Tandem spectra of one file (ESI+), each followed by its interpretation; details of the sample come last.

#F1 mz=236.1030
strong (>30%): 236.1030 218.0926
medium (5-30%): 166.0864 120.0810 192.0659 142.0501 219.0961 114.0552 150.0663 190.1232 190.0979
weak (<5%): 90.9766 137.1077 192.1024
C11H14N3O3+; most likely C11H13N3O3 as [M+H]+. No structure assigned. Likely class: Carboxylic acids and derivatives. Estimated probability 0.94. Retention time: 1.0 min.
Peak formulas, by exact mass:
- 114.0552 = C5H8NO2+
- 120.0810 = C8H10N+
- 137.1077 = C8H13N2+
- 142.0501 = C6H8NO3+
- 150.0663 = C7H8N3O+
- 166.0864 = C9H12NO2+
- 190.0979 = C10H12N3O+
- 192.0659 = C10H10NO3+
- 218.0926 = C11H12N3O2+
- 236.1030 = C11H14N3O3+ precursor
Ranked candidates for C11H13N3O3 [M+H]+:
- 0.49 4-[(2-oxo-1,3-dihydrobenzimidazol-5-yl)amino]butanoic acid, O=C(O)CCCNc1ccc2[nH]c(=O)[nH]c2c1
- 0.51 not listed

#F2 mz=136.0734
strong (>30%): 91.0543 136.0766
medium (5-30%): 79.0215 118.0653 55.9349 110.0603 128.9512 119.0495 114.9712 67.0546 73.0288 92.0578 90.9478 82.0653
Ion formula C8H10NO+; adduct and structure open. Estimated probability 0.92. Retention time: 1.0 min.
Peak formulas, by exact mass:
- 67.0546 = C5H7+
- 82.0653 = C5H8N+
- 91.0543 = C7H7+
- 110.0603 = C6H8NO+
- 118.0653 = C8H8N+
- 119.0495 = C8H7O+
- 136.0766 = C8H10NO+ precursor

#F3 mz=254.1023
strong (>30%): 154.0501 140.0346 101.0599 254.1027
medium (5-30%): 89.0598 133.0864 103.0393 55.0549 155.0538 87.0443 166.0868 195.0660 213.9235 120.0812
C12H16NO5+; most likely C12H15NO5 as [M+H]+. No structure assigned. Estimated probability 0.94. Retention time: 1.1 min.
Peak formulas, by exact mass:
- 55.0549 = C4H7+
- 87.0443 = C4H7O2+
- 89.0598 = C4H9O2+
- 101.0599 = C5H9O2+
- 103.0393 = C4H7O3+
- 120.0812 = C8H10N+
- 133.0864 = C6H13O3+
- 140.0346 = C6H6NO3+
- 154.0501 = C7H8NO3+
- 166.0868 = C9H12NO2+
- 195.0660 = C10H11O4+
- 254.1027 = C12H16NO5+ precursor

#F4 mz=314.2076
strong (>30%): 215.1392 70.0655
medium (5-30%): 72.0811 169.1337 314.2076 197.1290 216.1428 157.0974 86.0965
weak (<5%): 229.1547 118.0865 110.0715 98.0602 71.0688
C15H28N3O4+; most likely C15H27N3O4 as [M+H]+. No structure assigned. Estimated probability 0.97. Retention time: 1.1 min.
Peak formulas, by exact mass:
- 70.0655 = C4H8N+
- 72.0811 = C4H10N+
- 86.0965 = C5H12N+
- 157.0974 = C7H13N2O2+
- 169.1337 = C9H17N2O+
- 197.1290 = C10H17N2O2+
- 215.1392 = C10H19N2O3+
- 229.1547 = C11H21N2O3+
- 314.2076 = C15H28N3O4+ precursor
Ranked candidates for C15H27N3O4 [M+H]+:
- 0.22 Val-Pro-Val, CC(C)C(N)C(=O)N1CCCC1C(=O)NC(C(=O)O)C(C)C
- 0.08 Pro-Val-Val, CC(C)C(NC(=O)C(NC(=O)C1CCCN1)C(C)C)C(=O)O
- 0.06 Val-Val-Pro, CC(C)C(N)C(=O)NC(C(=O)N1CCCC1C(=O)O)C(C)C
- 0.64 not listed

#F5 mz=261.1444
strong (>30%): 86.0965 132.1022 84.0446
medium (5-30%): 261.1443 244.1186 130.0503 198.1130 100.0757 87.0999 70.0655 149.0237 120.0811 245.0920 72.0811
C11H20N2O5, [M+H]+: gamma-Glutamylleucine or an isomer (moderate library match). CC(C)CC(N=C(O)CCC(N)C(=O)O)C(=O)O. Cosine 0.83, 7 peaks. Retention time: 1.1 min.
Peak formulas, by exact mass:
- 84.0446 = C4H6NO+
- 86.0965 = C5H12N+
- 130.0503 = C5H8NO3+
- 132.1022 = C6H14NO2+
- 198.1130 = C10H16NO3+
- 244.1186 = C11H18NO5+
- 261.1443 = C11H21N2O5+ precursor

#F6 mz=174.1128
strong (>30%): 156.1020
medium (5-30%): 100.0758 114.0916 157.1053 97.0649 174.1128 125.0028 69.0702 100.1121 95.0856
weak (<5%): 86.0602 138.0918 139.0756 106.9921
Ion formula C8H16NO3+; adduct and structure open. Estimated probability 1.00. Retention time: 1.1 min.
Peak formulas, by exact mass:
- 69.0702 = C5H9+
- 86.0602 = C4H8NO+
- 95.0856 = C7H11+
- 97.0649 = C6H9O+
- 100.0758 = C5H10NO+
- 100.1121 = C6H14N+
- 114.0916 = C6H12NO+
- 138.0918 = C8H12NO+
- 139.0756 = C8H11O2+
- 156.1020 = C8H14NO2+
- 174.1128 = C8H16NO3+ precursor

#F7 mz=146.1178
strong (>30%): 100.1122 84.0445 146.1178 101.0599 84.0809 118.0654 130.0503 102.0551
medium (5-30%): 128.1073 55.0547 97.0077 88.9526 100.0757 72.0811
Ion formula C7H16NO2+; adduct and structure open. Estimated probability 0.99. Retention time: 1.2 min.
Peak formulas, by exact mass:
- 55.0547 = C4H7+
- 72.0811 = C4H10N+
- 84.0445 = C4H6NO+
- 84.0809 = C5H10N+
- 100.0757 = C5H10NO+
- 100.1122 = C6H14N+
- 101.0599 = C5H9O2+
- 102.0551 = C4H8NO2+
- 128.1073 = C7H14NO+
- 146.1178 = C7H16NO2+ precursor

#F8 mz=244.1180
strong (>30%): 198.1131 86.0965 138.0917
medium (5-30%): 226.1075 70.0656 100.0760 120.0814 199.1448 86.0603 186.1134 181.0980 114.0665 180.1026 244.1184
Ion formula C11H18NO5+; adduct and structure open. Likely class: Carboxylic acids and derivatives. Estimated probability 1.00. Retention time: 1.2 min.
Peak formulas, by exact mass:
- 70.0656 = C4H8N+
- 86.0603 = C4H8NO+
- 86.0965 = C5H12N+
- 100.0760 = C5H10NO+
- 120.0814 = C8H10N+
- 138.0917 = C8H12NO+
- 180.1026 = C10H14NO2+
- 186.1134 = C9H16NO3+
- 198.1131 = C10H16NO3+
- 226.1075 = C11H16NO4+
- 244.1184 = C11H18NO5+ precursor

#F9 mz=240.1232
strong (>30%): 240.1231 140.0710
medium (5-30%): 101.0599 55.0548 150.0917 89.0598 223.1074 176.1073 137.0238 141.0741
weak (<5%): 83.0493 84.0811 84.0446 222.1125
C12H18NO4+; most likely C12H17NO4 as [M+H]+. No structure assigned. Estimated probability 0.82. Retention time: 1.2 min.
Peak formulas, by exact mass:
- 55.0548 = C4H7+
- 83.0493 = C5H7O+
- 84.0446 = C4H6NO+
- 84.0811 = C5H10N+
- 89.0598 = C4H9O2+
- 101.0599 = C5H9O2+
- 137.0238 = C7H5O3+
- 140.0710 = C7H10NO2+
- 150.0917 = C9H12NO+
- 176.1073 = C11H14NO+
- 222.1125 = C12H16NO3+
- 240.1231 = C12H18NO4+ precursor

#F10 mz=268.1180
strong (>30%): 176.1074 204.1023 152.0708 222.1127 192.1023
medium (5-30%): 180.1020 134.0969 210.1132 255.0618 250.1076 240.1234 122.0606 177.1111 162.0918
Ion formula C13H18NO5+; adduct and structure open. Estimated probability 0.99. Retention time: 1.2 min.
Peak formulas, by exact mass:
- 122.0606 = C7H8NO+
- 134.0969 = C9H12N+
- 152.0708 = C8H10NO2+
- 162.0918 = C10H12NO+
- 176.1074 = C11H14NO+
- 180.1020 = C10H14NO2+
- 192.1023 = C11H14NO2+
- 204.1023 = C12H14NO2+
- 210.1132 = C11H16NO3+
- 222.1127 = C12H16NO3+
- 240.1234 = C12H18NO4+
- 250.1076 = C13H16NO4+

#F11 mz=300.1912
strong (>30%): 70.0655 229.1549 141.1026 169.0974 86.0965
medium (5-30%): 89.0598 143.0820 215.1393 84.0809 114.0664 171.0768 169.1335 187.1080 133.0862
C14H26N3O4+; most likely C14H25N3O4 as [M+H]+. No structure assigned. Estimated probability 0.93. Retention time: 1.2 min.
Peak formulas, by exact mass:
- 70.0655 = C4H8N+
- 84.0809 = C5H10N+
- 86.0965 = C5H12N+
- 114.0664 = C4H8N3O+
- 141.1026 = C7H13N2O+
- 143.0820 = C6H11N2O2+
- 169.0974 = C8H13N2O2+
- 169.1335 = C9H17N2O+
- 171.0768 = C7H11N2O3+
- 187.1080 = C8H15N2O3+
- 215.1393 = C10H19N2O3+
- 229.1549 = C11H21N2O3+
Ranked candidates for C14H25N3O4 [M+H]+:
- 0.48 Ala-Pro-Ile, CCC(C)C(NC(=O)C1CCCN1C(=O)C(C)N)C(=O)O
- 0.12 Ala-Pro-Leu, CC(C)CC(NC(=O)C1CCCN1C(=O)C(C)N)C(=O)O
- 0.40 not listed

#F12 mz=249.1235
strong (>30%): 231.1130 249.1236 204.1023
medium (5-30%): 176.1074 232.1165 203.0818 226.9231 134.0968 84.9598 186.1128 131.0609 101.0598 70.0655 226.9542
Tentative composition C13H17N2O3+. Estimated probability 0.87. Retention time: 1.2 min.
Peak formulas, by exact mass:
- 70.0655 = C4H8N+
- 101.0598 = C5H9O2+
- 131.0609 = C8H7N2+
- 134.0968 = C9H12N+
- 176.1074 = C11H14NO+
- 203.0818 = C11H11N2O2+
- 204.1023 = C12H14NO2+
- 231.1130 = C13H15N2O2+
- 249.1236 = C13H17N2O3+ precursor

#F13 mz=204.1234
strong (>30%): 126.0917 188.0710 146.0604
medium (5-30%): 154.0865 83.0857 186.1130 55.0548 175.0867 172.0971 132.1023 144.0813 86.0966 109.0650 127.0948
Ion formula C9H18NO4+; adduct and structure open. Estimated probability 0.97. Retention time: 1.3 min.
Peak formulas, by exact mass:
- 55.0548 = C4H7+
- 83.0857 = C6H11+
- 86.0966 = C5H12N+
- 109.0650 = C7H9O+
- 126.0917 = C7H12NO+
- 132.1023 = C6H14NO2+
- 154.0865 = C8H12NO2+
- 172.0971 = C8H14NO3+
- 186.1130 = C9H16NO3+

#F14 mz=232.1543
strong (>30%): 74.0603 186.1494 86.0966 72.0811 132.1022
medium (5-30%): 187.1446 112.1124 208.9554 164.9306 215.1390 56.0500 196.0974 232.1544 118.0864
Ion formula C11H22NO4+; adduct and structure open. Likely class: Carboxylic acids and derivatives. Estimated probability 1.00. Retention time: 1.4 min.
Peak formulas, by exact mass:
- 56.0500 = C3H6N+
- 72.0811 = C4H10N+
- 74.0603 = C3H8NO+
- 86.0966 = C5H12N+
- 112.1124 = C7H14N+
- 118.0864 = C5H12NO2+
- 132.1022 = C6H14NO2+
- 186.1494 = C10H20NO2+
- 232.1544 = C11H22NO4+ precursor

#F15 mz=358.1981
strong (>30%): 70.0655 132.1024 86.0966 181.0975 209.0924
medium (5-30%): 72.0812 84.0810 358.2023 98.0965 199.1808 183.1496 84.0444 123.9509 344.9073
C16H28N3O6+; most likely C16H27N3O6 as [M+H]+. No structure assigned. Likely class: Carboxylic acids and derivatives. Estimated probability 0.95. Retention time: 1.4 min.
Peak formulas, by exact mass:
- 70.0655 = C4H8N+
- 72.0812 = C4H10N+
- 84.0444 = C4H6NO+
- 84.0810 = C5H10N+
- 86.0966 = C5H12N+
- 98.0965 = C6H12N+
- 132.1024 = C6H14NO2+
- 181.0975 = C9H13N2O2+
- 183.1496 = C10H19N2O+
- 199.1808 = C11H23N2O+
- 209.0924 = C10H13N2O3+
Ranked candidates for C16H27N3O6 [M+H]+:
- 0.12 Pro-Glu-Ile, CCC(C)C(NC(=O)C(CCC(=O)O)NC(=O)C1CCCN1)C(=O)O
- 0.03 Glu-Ile-Pro, CCC(C)C(NC(=O)C(N)CCC(=O)O)C(=O)N1CCCC1C(=O)O
- 0.85 not listed

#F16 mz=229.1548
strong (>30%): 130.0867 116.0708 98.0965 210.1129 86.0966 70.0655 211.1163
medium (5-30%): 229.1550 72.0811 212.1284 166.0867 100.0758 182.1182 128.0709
Ion formula C11H21N2O3+; adduct and structure open. Estimated probability 1.00. Retention time: 1.6 min.
Peak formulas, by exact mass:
- 70.0655 = C4H8N+
- 72.0811 = C4H10N+
- 86.0966 = C5H12N+
- 98.0965 = C6H12N+
- 100.0758 = C5H10NO+
- 116.0708 = C5H10NO2+
- 128.0709 = C6H10NO2+
- 130.0867 = C6H12NO2+
- 166.0867 = C9H12NO2+
- 182.1182 = C10H16NO2+
- 212.1284 = C11H18NO3+
- 229.1550 = C11H21N2O3+ precursor

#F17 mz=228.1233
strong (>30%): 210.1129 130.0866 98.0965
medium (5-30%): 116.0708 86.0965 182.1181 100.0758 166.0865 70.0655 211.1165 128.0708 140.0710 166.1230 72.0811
C11H18NO4+; most likely C11H17NO4 as [M+H]+. No structure assigned. Estimated probability 0.91. Retention time: 1.6 min.
Peak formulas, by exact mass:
- 70.0655 = C4H8N+
- 72.0811 = C4H10N+
- 86.0965 = C5H12N+
- 98.0965 = C6H12N+
- 100.0758 = C5H10NO+
- 116.0708 = C5H10NO2+
- 128.0708 = C6H10NO2+
- 130.0866 = C6H12NO2+
- 140.0710 = C7H10NO2+
- 166.0865 = C9H12NO2+
- 166.1230 = C10H16NO+
- 182.1181 = C10H16NO2+
- 210.1129 = C11H16NO3+

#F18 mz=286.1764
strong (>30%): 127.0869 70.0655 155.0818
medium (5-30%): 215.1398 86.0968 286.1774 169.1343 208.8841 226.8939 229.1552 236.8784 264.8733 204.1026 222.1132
C13H24N3O4+; most likely C13H23N3O4 as [M+H]+. No structure assigned. Estimated probability 0.95. Retention time: 1.6 min.
Peak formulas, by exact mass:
- 70.0655 = C4H8N+
- 86.0968 = C5H12N+
- 127.0869 = C6H11N2O+
- 155.0818 = C7H11N2O2+
- 169.1343 = C9H17N2O+
- 204.1026 = C12H14NO2+
- 215.1398 = C10H19N2O3+
- 222.1132 = C12H16NO3+
- 229.1552 = C11H21N2O3+
- 286.1774 = C13H24N3O4+ precursor

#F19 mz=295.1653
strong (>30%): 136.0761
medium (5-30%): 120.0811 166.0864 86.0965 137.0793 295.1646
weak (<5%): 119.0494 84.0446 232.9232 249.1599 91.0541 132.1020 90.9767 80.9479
[M+H]+, C15H22N2O4, CC(C)CC(NC(=O)C(N)Cc1ccc(O)cc1)C(=O)O, H-Tyr-Leu-OH [level 2] A positional isomer or stereoisomer could give the same spectrum. Class: Organic acids and derivatives > Carboxylic acids and derivatives. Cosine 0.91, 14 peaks. Retention time: 1.6 min.
Peak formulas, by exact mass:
- 84.0446 = C4H6NO+
- 86.0965 = C5H12N+
- 91.0541 = C7H7+
- 119.0494 = C8H7O+
- 120.0811 = C8H10N+
- 132.1020 = C6H14NO2+
- 136.0761 = C8H10NO+
- 166.0864 = C9H12NO2+
- 249.1599 = C14H21N2O2+
- 295.1646 = C15H23N2O4+ precursor

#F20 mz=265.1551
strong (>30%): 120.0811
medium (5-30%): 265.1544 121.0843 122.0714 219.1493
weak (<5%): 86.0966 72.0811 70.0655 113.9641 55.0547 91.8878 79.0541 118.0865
[M+H]+ of Phenylalanylvaline (C14H20N2O3); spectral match. CC(C)C(NC(=O)C(N)Cc1ccccc1)C(=O)O. Class: Organic acids and derivatives > Carboxylic acids and derivatives. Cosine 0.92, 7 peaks. Retention time: 1.6 min.
Peak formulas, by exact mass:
- 70.0655 = C4H8N+
- 72.0811 = C4H10N+ valine immonium
- 86.0966 = C5H12N+
- 118.0865 = C5H12NO2+
- 120.0811 = C8H10N+ phenylalanine immonium
- 219.1493 = C13H19N2O+
- 265.1544 = C14H21N2O3+ precursor

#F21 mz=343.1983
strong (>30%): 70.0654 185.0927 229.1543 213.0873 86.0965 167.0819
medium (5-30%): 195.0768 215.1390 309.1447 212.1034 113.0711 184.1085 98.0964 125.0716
C15H27N4O5+; most likely C15H26N4O5 as [M+H]+. No structure assigned. Estimated probability 0.93. Retention time: 1.6 min.
Peak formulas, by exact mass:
- 70.0654 = C4H8N+
- 86.0965 = C5H12N+
- 98.0964 = C6H12N+
- 113.0711 = C5H9N2O+
- 125.0716 = C6H9N2O+
- 167.0819 = C8H11N2O2+
- 184.1085 = C8H14N3O2+
- 185.0927 = C8H13N2O3+
- 195.0768 = C9H11N2O3+
- 212.1034 = C9H14N3O3+
- 213.0873 = C9H13N2O4+
- 215.1390 = C10H19N2O3+
- 229.1543 = C11H21N2O3+

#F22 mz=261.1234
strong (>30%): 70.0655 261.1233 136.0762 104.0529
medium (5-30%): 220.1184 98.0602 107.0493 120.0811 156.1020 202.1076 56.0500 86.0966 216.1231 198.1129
cyclo(tyrosyl-prolyl), O=C1NC(Cc2ccc(O)cc2)C(=O)N2CCCC12 or a close isomer (C14H16N2O3, [M+H]+). Estimated probability 0.96. Retention time: 1.6 min.
Peak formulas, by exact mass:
- 56.0500 = C3H6N+
- 70.0655 = C4H8N+
- 86.0966 = C5H12N+
- 98.0602 = C5H8NO+
- 107.0493 = C7H7O+
- 120.0811 = C8H10N+
- 136.0762 = C8H10NO+
- 156.1020 = C8H14NO2+
- 261.1233 = C14H17N2O3+ precursor
Ranked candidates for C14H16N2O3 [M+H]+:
- 0.33 cyclo(tyrosyl-prolyl), O=C1NC(Cc2ccc(O)cc2)C(=O)N2CCCC12
- 0.67 not listed

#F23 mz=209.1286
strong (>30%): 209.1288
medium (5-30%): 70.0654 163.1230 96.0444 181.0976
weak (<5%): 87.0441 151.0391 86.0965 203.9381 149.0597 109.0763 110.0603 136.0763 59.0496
Ion formula C11H17N2O2+; adduct and structure open. Estimated probability 0.96. Retention time: 1.7 min.
Peak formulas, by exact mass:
- 59.0496 = C3H7O+
- 70.0654 = C4H8N+
- 86.0965 = C5H12N+
- 87.0441 = C4H7O2+
- 96.0444 = C5H6NO+
- 109.0763 = C6H9N2+
- 110.0603 = C6H8NO+
- 136.0763 = C8H10NO+
- 149.0597 = C9H9O2+
- 163.1230 = C10H15N2+
- 181.0976 = C9H13N2O2+
- 209.1288 = C11H17N2O2+ precursor

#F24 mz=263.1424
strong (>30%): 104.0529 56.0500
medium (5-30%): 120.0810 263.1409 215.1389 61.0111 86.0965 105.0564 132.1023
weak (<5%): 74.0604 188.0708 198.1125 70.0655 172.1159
C11H23N2O3S+; most likely C11H22N2O3S as [M+H]+. No structure assigned. Likely class: Carboxylic acids and derivatives. Estimated probability 0.97. Retention time: 1.8 min.
Peak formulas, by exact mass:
- 56.0500 = C3H6N+
- 61.0111 = C2H5S+
- 74.0604 = C3H8NO+
- 86.0965 = C5H12N+
- 104.0529 = C4H10NS+
- 120.0810 = C8H10N+
- 132.1023 = C6H14NO2+
- 215.1389 = C10H19N2O3+
- 263.1409 = C11H23N2O3S+ precursor
Ranked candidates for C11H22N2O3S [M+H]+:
- 0.30 methionylisoleucine, CCC(C)C(NC(=O)C(N)CCSC)C(=O)O
- 0.17 Met-Leu, CSCCC(N)C(=O)NC(CC(C)C)C(=O)O
- 0.53 not listed

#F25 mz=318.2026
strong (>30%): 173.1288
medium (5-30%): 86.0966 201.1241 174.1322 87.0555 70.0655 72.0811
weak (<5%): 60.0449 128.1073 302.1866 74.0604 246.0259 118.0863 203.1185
C14H28N3O5+; most likely C14H27N3O5 as [M+H]+. No structure assigned. Likely class: Carboxylic acids and derivatives. Estimated probability 1.00. Retention time: 1.9 min.
Peak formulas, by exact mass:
- 60.0449 = C2H6NO+
- 70.0655 = C4H8N+
- 72.0811 = C4H10N+
- 86.0966 = C5H12N+
- 87.0555 = C3H7N2O+
- 128.1073 = C7H14NO+
- 173.1288 = C8H17N2O2+
- 201.1241 = C9H17N2O3+
Ranked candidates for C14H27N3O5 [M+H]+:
- 0.35 Ser-Ile-Val, CCC(C)C(NC(=O)C(N)CO)C(=O)NC(C(=O)O)C(C)C
- 0.11 Ser-Leu-Val, CC(C)CC(NC(=O)C(N)CO)C(=O)NC(C(=O)O)C(C)C
- 0.54 not listed

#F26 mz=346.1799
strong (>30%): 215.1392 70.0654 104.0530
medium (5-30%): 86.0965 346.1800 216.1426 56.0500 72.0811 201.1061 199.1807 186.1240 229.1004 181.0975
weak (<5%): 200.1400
C15H28N3O4S+; most likely C15H27N3O4S as [M+H]+. No structure assigned. Estimated probability 0.98. Retention time: 2.0 min.
Peak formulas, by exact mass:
- 56.0500 = C3H6N+
- 70.0654 = C4H8N+
- 72.0811 = C4H10N+
- 86.0965 = C5H12N+
- 104.0530 = C4H10NS+
- 181.0975 = C9H13N2O2+
- 186.1240 = C8H16N3O2+
- 199.1807 = C11H23N2O+
- 201.1061 = C9H17N2OS+
- 215.1392 = C10H19N2O3+
- 229.1004 = C10H17N2O2S+
- 346.1800 = C15H28N3O4S+ precursor
Ranked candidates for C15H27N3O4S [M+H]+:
- 0.32 Met-Pro-Val, CSCCC(N)C(=O)N1CCCC1C(=O)NC(C(=O)O)C(C)C
- 0.68 not listed

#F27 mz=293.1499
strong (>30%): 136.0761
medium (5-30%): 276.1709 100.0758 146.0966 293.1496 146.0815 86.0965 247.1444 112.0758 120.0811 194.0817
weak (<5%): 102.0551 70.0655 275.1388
C15H21N2O4+; most likely C15H20N2O4 as [M+H]+. No structure assigned. Likely class: Carboxylic acids and derivatives. Estimated probability 0.92. Retention time: 2.0 min.
Peak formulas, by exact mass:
- 70.0655 = C4H8N+
- 86.0965 = C5H12N+
- 100.0758 = C5H10NO+
- 102.0551 = C4H8NO2+
- 112.0758 = C6H10NO+
- 120.0811 = C8H10N+
- 136.0761 = C8H10NO+
- 146.0815 = C6H12NO3+
- 146.0966 = C10H12N+
- 194.0817 = C10H12NO3+
- 247.1444 = C14H19N2O2+
- 275.1388 = C15H19N2O3+
- 293.1496 = C15H21N2O4+ precursor

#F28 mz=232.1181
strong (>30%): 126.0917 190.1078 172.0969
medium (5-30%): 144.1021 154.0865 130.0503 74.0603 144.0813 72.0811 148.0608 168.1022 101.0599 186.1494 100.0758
C10H18NO5+; most likely C10H17NO5 as [M+H]+. No structure assigned. Likely class: Carboxylic acids and derivatives. Estimated probability 0.96. Retention time: 2.0 min.
Peak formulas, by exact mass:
- 72.0811 = C4H10N+
- 74.0603 = C3H8NO+
- 100.0758 = C5H10NO+
- 101.0599 = C5H9O2+
- 126.0917 = C7H12NO+
- 130.0503 = C5H8NO3+
- 144.1021 = C7H14NO2+
- 148.0608 = C5H10NO4+
- 154.0865 = C8H12NO2+
- 168.1022 = C9H14NO2+
- 172.0969 = C8H14NO3+
- 190.1078 = C8H16NO4+

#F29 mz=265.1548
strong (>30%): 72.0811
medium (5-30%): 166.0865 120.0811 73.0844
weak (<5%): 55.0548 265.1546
[M+H]+, C14H20N2O3, CC(C)C(N)C(=O)NC(Cc1ccccc1)C(=O)O, Valylphenylalanine [level 2]. Retention time: 2.0 min.
Peak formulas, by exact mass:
- 55.0548 = C4H7+
- 72.0811 = C4H10N+ valine immonium
- 120.0811 = C8H10N+ phenylalanine immonium
- 166.0865 = C9H12NO2+
- 265.1546 = C14H21N2O3+ precursor

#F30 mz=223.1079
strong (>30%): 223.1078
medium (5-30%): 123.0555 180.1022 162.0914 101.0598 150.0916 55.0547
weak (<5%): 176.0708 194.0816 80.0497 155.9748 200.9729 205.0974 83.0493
Ion formula C11H15N2O3+; adduct and structure open. Estimated probability 0.95. Retention time: 2.0 min.
Peak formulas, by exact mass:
- 55.0547 = C4H7+
- 80.0497 = C5H6N+
- 83.0493 = C5H7O+
- 101.0598 = C5H9O2+
- 123.0555 = C6H7N2O+
- 150.0916 = C9H12NO+
- 162.0914 = C10H12NO+
- 176.0708 = C10H10NO2+
- 180.1022 = C10H14NO2+
- 194.0816 = C10H12NO3+
- 205.0974 = C11H13N2O2+
- 223.1078 = C11H15N2O3+ precursor
